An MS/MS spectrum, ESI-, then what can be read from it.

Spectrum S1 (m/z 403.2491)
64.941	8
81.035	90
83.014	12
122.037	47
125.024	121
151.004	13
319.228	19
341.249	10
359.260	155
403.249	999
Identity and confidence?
Ion C24H35O5-, likely [M-H]- of C24H36O5; structure open. CE 27.5.
Possible structures for C24H36O5 [M-H]- (probability): 2,5,7-trihydroxy-2-[(E)-pentadec-10-enyl]-3H-chromen-4-one, CCCCC=CCCCCCCCCCC1(O)CC(=O)c2c(O)cc(O)cc2O1: 0.10; O=C(CCCCCCCCC=CCC=CCCCCO)c1c(O)cc(O)cc1O (in silico): 0.05; something else: 0.85
Fragment ions: m/z 81.035 C5H5O-; m/z 83.014 C4H3O2-; m/z 122.037 C7H6O2-•; m/z 125.024 C6H5O3-; m/z 319.228 C20H31O3- (loss of C4H4O2); m/z 341.249 C23H33O2- (loss of CH2O3); m/z 359.260 C23H35O3- (loss of CO2); m/z 403.249 precursor

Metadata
Organism listed for the study: Taxus wallichiana var. chinensis
MS platform: Q Exactive
Data set: Reference metabolome of Taxus wallichiana var. chinensis, several tissues, redundant spectra removed
